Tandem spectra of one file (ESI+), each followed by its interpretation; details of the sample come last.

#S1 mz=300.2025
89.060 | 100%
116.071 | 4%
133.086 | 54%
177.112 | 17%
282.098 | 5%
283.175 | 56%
C12H26O7, seen as [M+NH4]+; assigned to Hexaethylene glycol, OCCOCCOCCOCCOCCOCCO. Class: Organooxygen compounds. RT 3.0 min.
Peak assignments: 89.060: C4H9O2+ (*CCOCCO) | 133.086: C6H13O3+ (*CCOCCOCCO) | 283.175: C12H27O7+ (NH3 lost)
Candidates for C12H26O7 [M+NH4]+, with the chance of each: Hexaethylene glycol, OCCOCCOCCOCCOCCOCCO (0.95) | something else (0.05)

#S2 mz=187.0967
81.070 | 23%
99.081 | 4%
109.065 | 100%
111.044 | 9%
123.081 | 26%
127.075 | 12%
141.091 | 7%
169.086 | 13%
The ion is C9H15O4+. RT 3.3 min.
Peak assignments: 81.070: C6H9+ (C3H6O4 lost) | 99.081: C6H11O+ (C3H4O3 lost) | 109.065: C7H9O+ (C2H6O3 lost) | 111.044: C6H7O2+ (C3H8O2 lost) | 123.081: C8H11O+ (CH2O2 + H2O lost) | 127.075: C7H11O2+ (C2H4O2 lost) | 141.091: C8H13O2+ (CH2O2 lost) | 169.086: C9H13O3+ (H2O lost)

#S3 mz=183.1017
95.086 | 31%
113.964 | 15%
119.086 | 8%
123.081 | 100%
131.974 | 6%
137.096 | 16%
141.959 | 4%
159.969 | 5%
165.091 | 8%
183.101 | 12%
Likely formula C10H14O3 ([M+H]+, ion C10H15O3+). RT 3.0 min.
Peak assignments: 95.086: C7H11+ (C3H4O3 lost) | 119.086: C9H11+ (CH2O2 + H2O lost) | 123.081: C8H11O+ (C2H4O2 lost) | 137.096: C9H13O+ (CH2O2 lost) | 165.091: C10H13O2+ (H2O lost) | 183.101: C10H15O3+ (precursor)

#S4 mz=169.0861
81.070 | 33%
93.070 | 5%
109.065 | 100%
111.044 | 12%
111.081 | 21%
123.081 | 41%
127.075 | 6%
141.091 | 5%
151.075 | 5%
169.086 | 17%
The ion is C9H13O3+. RT 3.1 min.
Peak assignments: 81.070: C6H9+ (C3H4O3 lost) | 93.070: C7H9+ (C2H4O3 lost) | 109.065: C7H9O+ (C2H4O2 lost) | 111.044: C6H7O2+ (C3H6O lost) | 111.081: C7H11O+ (C2H2O2 lost) | 123.081: C8H11O+ (CH2O2 lost) | 127.075: C7H11O2+ (C2H2O lost) | 141.091: C8H13O2+ (CO lost) | 151.075: C9H11O2+ (H2O lost) | 169.086: C9H13O3+ (precursor)

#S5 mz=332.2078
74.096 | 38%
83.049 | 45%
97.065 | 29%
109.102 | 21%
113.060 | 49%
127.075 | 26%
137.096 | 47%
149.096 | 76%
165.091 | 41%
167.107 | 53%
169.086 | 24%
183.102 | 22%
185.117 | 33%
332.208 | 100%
The ion is C16H30NO6+. RT 3.3 min.
Peak assignments: 83.049: C5H7O+ | 97.065: C6H9O+ | 109.102: C8H13+ | 113.060: C6H9O2+ | 127.075: C7H11O2+ | 137.096: C9H13O+ (C7H17NO5 lost) | 149.096: C10H13O+ (C6H17NO5 lost) | 165.091: C10H13O2+ (C6H17NO4 lost) | 167.107: C10H15O2+ (C6H15NO4 lost) | 169.086: C9H13O3+ (C7H17NO3 lost) | 183.102: C10H15O3+ (C6H15NO3 lost) | 185.117: C10H17O3+ (C6H13NO3 lost) | 332.208: C16H30NO6+ (precursor)

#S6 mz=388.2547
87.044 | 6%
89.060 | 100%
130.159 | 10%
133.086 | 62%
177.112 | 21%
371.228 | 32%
C16H34O9, seen as [M+NH4]+; assigned to Octaethylene glycol, OCCOCCOCCOCCOCCOCCOCCOCCO. Class: Organooxygen compounds. RT 3.3 min.
Peak assignments: 87.044: C4H7O2+ | 89.060: C4H9O2+ (*CCOCCO) | 133.086: C6H13O3+ (*CCOCCOCCO) | 177.112: C8H17O4+ (*CCOCCOCCOCCO) | 371.228: C16H35O9+ (NH3 lost)
Candidates for C16H34O9 [M+NH4]+, with the chance of each: Octaethylene glycol, OCCOCCOCCOCCOCCOCCOCCOCCO (0.91) | something else (0.09)

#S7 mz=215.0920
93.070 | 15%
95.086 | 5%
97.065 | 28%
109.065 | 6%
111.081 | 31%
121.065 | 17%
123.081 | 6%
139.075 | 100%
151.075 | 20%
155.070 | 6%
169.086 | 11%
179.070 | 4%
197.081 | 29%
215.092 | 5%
The ion is C10H15O5+. RT 3.1 min.
Peak assignments: 93.070: C7H9+ (C3H6O5 lost) | 95.086: C7H11+ (C3H4O5 lost) | 97.065: C6H9O+ (C4H6O4 lost) | 109.065: C7H9O+ (C3H6O4 lost) | 111.081: C7H11O+ (C3H4O4 lost) | 121.065: C8H9O+ (C2H6O4 lost) | 123.081: C8H11O+ (C2H4O4 lost) | 139.075: C8H11O2+ (C2H4O3 lost) | 151.075: C9H11O2+ (CH2O2 + H2O lost) | 155.070: C8H11O3+ (C2H4O2 lost) | 169.086: C9H13O3+ (CH2O2 lost) | 179.070: C10H11O3+ (2 H2O lost) | 197.081: C10H13O4+ (H2O lost) | 215.092: C10H15O5+ (precursor)

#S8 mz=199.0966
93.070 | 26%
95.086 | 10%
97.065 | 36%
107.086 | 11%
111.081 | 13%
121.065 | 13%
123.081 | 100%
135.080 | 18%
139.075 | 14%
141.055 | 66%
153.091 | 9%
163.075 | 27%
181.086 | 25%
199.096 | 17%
The ion is C10H15O4+. RT 3.2 min.
Peak assignments: 93.070: C7H9+ (C3H6O4 lost) | 95.086: C7H11+ (C3H4O4 lost) | 97.065: C6H9O+ (C4H6O3 lost) | 107.086: C8H11+ (C2H4O4 lost) | 111.081: C7H11O+ (C3H4O3 lost) | 121.065: C8H9O+ (C2H6O3 lost) | 123.081: C8H11O+ (C2H4O3 lost) | 135.080: C9H11O+ (CH2O2 + H2O lost) | 139.075: C8H11O2+ (C2H4O2 lost) | 141.055: C7H9O3+ (C3H6O lost) | 153.091: C9H13O2+ (CH2O2 lost) | 163.075: C10H11O2+ (2 H2O lost) | 181.086: C10H13O3+ (H2O lost) | 199.096: C10H15O4+ (precursor)

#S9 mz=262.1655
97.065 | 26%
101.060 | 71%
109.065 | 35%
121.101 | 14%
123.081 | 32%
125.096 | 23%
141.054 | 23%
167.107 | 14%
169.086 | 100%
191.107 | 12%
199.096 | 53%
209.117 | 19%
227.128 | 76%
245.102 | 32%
Likely formula C12H20O5 ([M+NH4]+, ion C12H24NO5+). RT 3.3 min.
Peak assignments: 97.065: C6H9O+ (C6H15NO4 lost) | 101.060: C5H9O2+ (C7H15NO3 lost) | 109.065: C7H9O+ (C5H15NO4 lost) | 121.101: C9H13+ (C3H11NO5 lost) | 123.081: C8H11O+ (C4H13NO4 lost) | 125.096: C8H13O+ (C4H11NO4 lost) | 141.054: C7H9O3+ (C5H15NO2 lost) | 167.107: C10H15O2+ (C2H9NO3 lost) | 169.086: C9H13O3+ (C3H11NO2 lost) | 191.107: C12H15O2+ (H9NO3 lost) | 199.096: C10H15O4+ (C2H9NO lost) | 209.117: C12H17O3+ (2 H2O + NH3 lost) | 227.128: C12H19O4+ (H2O + NH3 lost)

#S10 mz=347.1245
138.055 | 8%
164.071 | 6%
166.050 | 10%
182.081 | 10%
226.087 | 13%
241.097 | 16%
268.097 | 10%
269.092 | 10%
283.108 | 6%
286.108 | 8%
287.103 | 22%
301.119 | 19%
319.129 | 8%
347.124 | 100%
The ion is C17H19N2O6+. RT 3.2 min.
Peak assignments: 138.055: C7H8NO2+ | 164.071: C9H10NO2+ (C8H9NO4 lost) | 166.050: C8H8NO3+ (C9H11NO3 lost) | 182.081: C9H12NO3+ (C8H7NO3 lost) | 226.087: C14H12NO2+ (C3H7NO4 lost) | 241.097: C14H13N2O2+ (C3H6O4 lost) | 268.097: C16H14NO3+ (CH5NO3 lost) | 269.092: C15H13N2O3+ (C2H6O3 lost) | 283.108: C16H15N2O3+ (CH2O2 + H2O lost) | 286.108: C16H16NO4+ (CH3NO2 lost) | 287.103: C15H15N2O4+ (C2H4O2 lost) | 301.119: C16H17N2O4+ (CH2O2 lost) | 319.129: C16H19N2O5+ (CO lost) | 347.124: C17H19N2O6+ (precursor)

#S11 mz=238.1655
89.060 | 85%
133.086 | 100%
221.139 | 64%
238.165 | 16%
The ion is C10H24NO5+. Class: Organooxygen compounds. RT 3.1 min.
Peak assignments: 89.060: C4H9O2+ (C6H15NO3 lost) | 133.086: C6H13O3+ (C4H11NO2 lost) | 221.139: C10H21O5+ (NH3 lost) | 238.165: C10H24NO5+ (precursor)

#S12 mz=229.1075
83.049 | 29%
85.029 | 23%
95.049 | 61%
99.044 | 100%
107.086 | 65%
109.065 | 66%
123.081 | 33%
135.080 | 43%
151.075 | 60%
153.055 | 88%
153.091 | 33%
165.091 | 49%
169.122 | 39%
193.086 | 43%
Likely formula C11H16O5 ([M+H]+, ion C11H17O5+). RT 3.3 min.
Peak assignments: 83.049: C5H7O+ (C6H10O4 lost) | 85.029: C4H5O2+ (C7H12O3 lost) | 95.049: C6H7O+ (C5H10O4 lost) | 99.044: C5H7O2+ (C6H10O3 lost) | 107.086: C8H11+ (C3H6O5 lost) | 109.065: C7H9O+ (C4H8O4 lost) | 123.081: C8H11O+ (C3H6O4 lost) | 135.080: C9H11O+ (C2H6O4 lost) | 151.075: C9H11O2+ (C2H6O3 lost) | 153.055: C8H9O3+ (C3H8O2 lost) | 153.091: C9H13O2+ (C2H4O3 lost) | 165.091: C10H13O2+ (CH2O2 + H2O lost) | 193.086: C11H13O3+ (2 H2O lost)

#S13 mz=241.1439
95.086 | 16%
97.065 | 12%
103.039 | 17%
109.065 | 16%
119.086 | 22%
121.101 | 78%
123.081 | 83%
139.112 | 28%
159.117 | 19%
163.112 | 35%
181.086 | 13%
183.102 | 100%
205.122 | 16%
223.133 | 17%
Likely formula C13H20O4 ([M+H]+, ion C13H21O4+). RT 3.3 min.
Peak assignments: 95.086: C7H11+ (C6H10O4 lost) | 97.065: C6H9O+ (C7H12O3 lost) | 103.039: C4H7O3+ (C9H14O lost) | 109.065: C7H9O+ (C6H12O3 lost) | 119.086: C9H11+ (C4H10O4 lost) | 121.101: C9H13+ (C4H8O4 lost) | 123.081: C8H11O+ (C5H10O3 lost) | 139.112: C9H15O+ (C4H6O3 lost) | 159.117: C12H15+ (CH6O4 lost) | 163.112: C11H15O+ (C2H6O3 lost) | 181.086: C10H13O3+ (C3H8O lost) | 183.102: C10H15O3+ (C3H6O lost) | 205.122: C13H17O2+ (2 H2O lost) | 223.133: C13H19O3+ (H2O lost)

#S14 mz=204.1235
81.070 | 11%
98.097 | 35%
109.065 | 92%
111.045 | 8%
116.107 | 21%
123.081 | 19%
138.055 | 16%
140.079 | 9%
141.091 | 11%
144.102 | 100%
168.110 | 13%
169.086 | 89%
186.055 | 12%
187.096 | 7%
The ion is C9H18NO4+. RT 3.2 min.
Peak assignments: 81.070: C6H9+ (C3H9NO4 lost) | 109.065: C7H9O+ (C2H9NO3 lost) | 111.045: C6H7O2+ (C3H11NO2 lost) | 123.081: C8H11O+ (CH7NO3 lost) | 141.091: C8H13O2+ (CH5NO2 lost) | 169.086: C9H13O3+ (H2O + NH3 lost) | 187.096: C9H15O4+ (NH3 lost)

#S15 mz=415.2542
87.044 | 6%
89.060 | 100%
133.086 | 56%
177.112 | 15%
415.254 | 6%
C18H38O10, [M+H]+: Nonaethylene glycol or an isomer (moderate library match). OCCOCCOCCOCCOCCOCCOCCOCCOCCO. RT 3.3 min.
Peak assignments: 87.044: C4H7O2+ | 89.060: C4H9O2+ | 133.086: C6H13O3+ | 177.112: C8H17O4+ | 415.254: C18H39O10+ (precursor)

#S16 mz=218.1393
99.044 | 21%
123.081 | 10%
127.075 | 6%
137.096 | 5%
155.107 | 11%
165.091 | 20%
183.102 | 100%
Likely formula C10H16O4 ([M+NH4]+, ion C10H20NO4+). RT 3.2 min.
Peak assignments: 99.044: C5H7O2+ (C5H13NO2 lost) | 123.081: C8H11O+ (C2H9NO3 lost) | 127.075: C7H11O2+ (C3H9NO2 lost) | 137.096: C9H13O+ (CH7NO3 lost) | 155.107: C9H15O2+ (CH5NO2 lost) | 165.091: C10H13O2+ (2 H2O + NH3 lost) | 183.102: C10H15O3+ (H2O + NH3 lost)
Candidates for C10H16O4 [M+NH4]+, with the chance of each: 6,9-dioxo-decanoic acid, CC(=O)CCC(=O)CCCCC(=O)O (0.17) | something else (0.83)

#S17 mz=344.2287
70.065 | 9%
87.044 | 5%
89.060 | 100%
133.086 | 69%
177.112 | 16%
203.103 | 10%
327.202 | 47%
C14H30O8, seen as [M+NH4]+; assigned to heptaethylene glycol, OCCOCCOCCOCCOCCOCCOCCO. Class: Organooxygen compounds. RT 3.0 min.
Peak assignments: 87.044: C4H7O2+ | 89.060: C4H9O2+ (*CCOCCO) | 133.086: C6H13O3+ (*CCOCCOCCO) | 177.112: C8H17O4+ (*CCOCCOCCOCCO) | 327.202: C14H31O8+ (NH3 lost)
Candidates for C14H30O8 [M+NH4]+, with the chance of each: heptaethylene glycol, OCCOCCOCCOCCOCCOCCOCCO (0.95) | something else (0.05)

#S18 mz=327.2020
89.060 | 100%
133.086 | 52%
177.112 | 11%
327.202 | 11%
The ion is C14H31O8+. Class: Organooxygen compounds. RT 3.0 min.
Peak assignments: 89.060: C4H9O2+ | 133.086: C6H13O3+ (C8H18O5 lost) | 177.112: C8H17O4+ (C6H14O4 lost) | 327.202: C14H31O8+ (precursor)

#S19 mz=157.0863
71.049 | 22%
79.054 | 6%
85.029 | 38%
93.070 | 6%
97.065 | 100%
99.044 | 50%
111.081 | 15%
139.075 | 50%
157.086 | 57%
The ion is C8H13O3+. RT 3.0 min.
Peak assignments: 71.049: C4H7O+ (C4H6O2 lost) | 79.054: C6H7+ (C2H6O3 lost) | 85.029: C4H5O2+ (C4H8O lost) | 93.070: C7H9+ (CH2O2 + H2O lost) | 97.065: C6H9O+ (C2H4O2 lost) | 99.044: C5H7O2+ (C3H6O lost) | 111.081: C7H11O+ (CH2O2 lost) | 139.075: C8H11O2+ (H2O lost) | 157.086: C8H13O3+ (precursor)

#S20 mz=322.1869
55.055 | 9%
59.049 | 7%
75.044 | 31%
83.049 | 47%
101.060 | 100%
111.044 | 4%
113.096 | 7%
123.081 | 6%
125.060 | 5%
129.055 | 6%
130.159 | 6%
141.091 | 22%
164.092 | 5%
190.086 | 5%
Likely formula C14H24O7 ([M+NH4]+, ion C14H28NO7+). RT 3.0 min.
Peak assignments: 55.055: C4H7+ | 59.049: C3H7O+ | 75.044: C3H7O2+ | 83.049: C5H7O+ | 101.060: C5H9O2+ | 111.044: C6H7O2+ | 113.096: C7H13O+ | 123.081: C8H11O+ (C6H17NO6 lost) | 125.060: C7H9O2+ (C7H19NO5 lost) | 129.055: C6H9O3+ (C8H19NO4 lost) | 141.091: C8H13O2+ (C6H15NO5 lost) | 164.092: C6H14NO4+ (C8H14O3 lost) | 190.086: C11H12NO2+ (C3H16O5 lost)

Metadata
Organism listed for the study: Cyanobacteria
MS platform: Q Exactive
Study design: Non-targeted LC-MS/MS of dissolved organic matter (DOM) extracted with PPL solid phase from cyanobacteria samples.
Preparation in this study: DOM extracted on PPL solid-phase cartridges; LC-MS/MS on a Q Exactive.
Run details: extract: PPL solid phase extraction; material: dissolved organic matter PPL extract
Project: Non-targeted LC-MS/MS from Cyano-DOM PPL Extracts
